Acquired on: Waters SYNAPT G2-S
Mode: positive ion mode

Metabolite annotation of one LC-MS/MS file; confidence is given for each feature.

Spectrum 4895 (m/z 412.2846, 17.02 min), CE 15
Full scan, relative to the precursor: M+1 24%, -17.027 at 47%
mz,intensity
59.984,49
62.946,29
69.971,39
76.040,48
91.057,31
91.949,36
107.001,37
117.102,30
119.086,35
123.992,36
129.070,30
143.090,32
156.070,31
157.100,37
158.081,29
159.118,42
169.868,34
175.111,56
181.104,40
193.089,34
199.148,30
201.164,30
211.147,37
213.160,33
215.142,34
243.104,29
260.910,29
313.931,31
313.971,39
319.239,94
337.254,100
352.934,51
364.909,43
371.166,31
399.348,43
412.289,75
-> Ion formula C26H38NO3+; adduct and structure open. Possibly formed in the source. Confidence 0.97.
Peaks:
m/z 76.040 C2H6NO2+
m/z 119.086 C9H11+
m/z 129.070 C10H9+
m/z 157.100 C12H13+
m/z 158.081 C7H12NO3+
m/z 159.118 C12H15+
m/z 175.111 C12H15O+
m/z 199.148 C15H19+
m/z 201.164 C15H21+
m/z 211.147 C16H19+
m/z 215.142 C15H19O+
m/z 319.239 C24H31+
m/z 337.254 C24H33O+

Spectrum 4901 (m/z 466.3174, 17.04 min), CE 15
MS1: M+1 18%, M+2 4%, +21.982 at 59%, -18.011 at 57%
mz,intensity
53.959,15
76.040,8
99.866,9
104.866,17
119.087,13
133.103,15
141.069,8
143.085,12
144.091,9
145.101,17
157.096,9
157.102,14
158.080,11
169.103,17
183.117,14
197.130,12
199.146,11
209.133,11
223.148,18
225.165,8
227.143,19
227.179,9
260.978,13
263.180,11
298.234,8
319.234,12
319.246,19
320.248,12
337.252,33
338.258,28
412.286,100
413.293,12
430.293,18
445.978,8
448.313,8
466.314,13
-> [M+H]+ of C26H43NO6: glycocholic acid, CC(CCC(=O)NCC(=O)O)C1CCC2C3C(O)CC4CC(O)CCC4(C)C3CC(O)C12C, or an isomer much like it. Confidence 0.98.
Ranked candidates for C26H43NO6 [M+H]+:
glycocholic acid, CC(CCC(=O)NCC(=O)O)C1CCC2C3C(O)CC4CC(O)CCC4(C)C3CC(O)C12C, p=0.48
CC(CCC(=O)NCC(=O)O)C1CCC2C3(O)CCC4CC(O)CCC4(C)C3CC(O)C12C, p=0.12
CC(CCC(=O)O)C1CCC2C3C(O)CC4CC(O)CC(C(=O)CN)C4(C)C3CC(O)C12C, p=0.04
glycohyocholic acid, CC(CCC(=O)NCC(=O)O)C1CCC2C3C(O)C(O)C4CC(O)CCC4(C)C3CCC12C, p=0.04
something else, p=0.32
Peaks:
m/z 76.040 C2H6NO2+
m/z 141.069 C11H9+
m/z 143.085 C11H11+
m/z 145.101 C11H13+
m/z 157.102 C12H13+
m/z 158.080 C7H12NO3+
m/z 183.117 C14H15+
m/z 197.130 C15H17+
m/z 199.146 C15H19+
m/z 209.133 C16H17+
m/z 223.148 C17H19+
m/z 225.165 C17H21+
m/z 227.143 C16H19O+
m/z 227.179 C17H23+
m/z 298.234 C17H32NO3+
m/z 319.246 C17H35O5+
m/z 337.252 C24H33O+
m/z 412.286 C26H38NO3+
m/z 430.293 C26H40NO4+
m/z 466.314 C26H44NO6+ precursor

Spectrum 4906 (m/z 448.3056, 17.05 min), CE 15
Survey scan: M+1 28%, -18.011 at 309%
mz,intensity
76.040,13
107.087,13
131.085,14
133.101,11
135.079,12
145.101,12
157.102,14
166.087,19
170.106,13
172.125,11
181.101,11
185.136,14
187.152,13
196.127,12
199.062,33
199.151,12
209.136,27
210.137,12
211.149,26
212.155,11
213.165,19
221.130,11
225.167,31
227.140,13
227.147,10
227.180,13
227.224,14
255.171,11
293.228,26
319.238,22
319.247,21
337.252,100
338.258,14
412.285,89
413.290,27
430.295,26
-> Ion formula C26H42NO5+; adduct and structure open. Confidence 1.00.
Peaks:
m/z 76.040 C2H6NO2+
m/z 131.085 C10H11+
m/z 133.101 C10H13+
m/z 135.079 C9H11O+
m/z 145.101 C11H13+
m/z 157.102 C12H13+
m/z 166.087 C9H12NO2+
m/z 181.101 C14H13+
m/z 209.136 C9H21O5+
m/z 211.149 C16H19+
m/z 213.165 C16H21+
m/z 221.130 C17H17+
m/z 227.140 C16H19O+
m/z 227.180 C17H23+
m/z 255.171 C18H23O+
m/z 293.228 C15H33O5+
m/z 319.238 C24H31+
m/z 319.247 C17H35O5+
m/z 337.252 C24H33O+
m/z 412.285 C26H38NO3+
m/z 430.295 C26H40NO4+

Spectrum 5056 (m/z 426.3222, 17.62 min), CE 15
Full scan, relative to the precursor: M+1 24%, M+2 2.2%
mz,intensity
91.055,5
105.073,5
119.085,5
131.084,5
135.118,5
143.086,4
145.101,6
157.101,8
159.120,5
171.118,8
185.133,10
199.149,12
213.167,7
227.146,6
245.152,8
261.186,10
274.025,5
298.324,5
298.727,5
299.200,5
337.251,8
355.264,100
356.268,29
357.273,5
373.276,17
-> Level 3: C24H40O5 | [M+NH4]+ | cholic acid or isomer | C1(O)CC2C(C(O)CC3CC(O)CCC32C)C2CCC(C(C)CCC(=O)O)C12C.
Peaks:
m/z 119.085 C9H11+
m/z 131.084 C10H11+
m/z 135.118 C10H15+
m/z 143.086 C11H11+
m/z 145.101 C11H13+
m/z 157.101 C12H13+
m/z 171.118 C13H15+
m/z 185.133 C14H17+
m/z 199.149 C15H19+
m/z 337.251 C24H33O+
m/z 355.264 C24H35O2+
m/z 373.276 C24H37O3+

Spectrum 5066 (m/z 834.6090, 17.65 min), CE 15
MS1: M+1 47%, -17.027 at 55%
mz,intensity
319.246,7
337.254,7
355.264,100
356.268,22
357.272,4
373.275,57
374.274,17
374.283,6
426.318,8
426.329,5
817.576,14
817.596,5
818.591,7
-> Ion formula C48H84NO10+; adduct and structure open. Confidence 0.97.
Peaks:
m/z 319.246 C17H35O5+
m/z 355.264 C24H35O2+
m/z 374.283 C27H36N+
m/z 817.576 C48H81O10+

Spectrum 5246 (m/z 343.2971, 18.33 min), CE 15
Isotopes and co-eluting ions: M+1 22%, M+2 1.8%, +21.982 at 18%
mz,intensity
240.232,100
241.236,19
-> Ion formula C19H39N2O3+; adduct and structure open. Confidence 1.00.
Peaks:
m/z 240.232 C15H30NO+
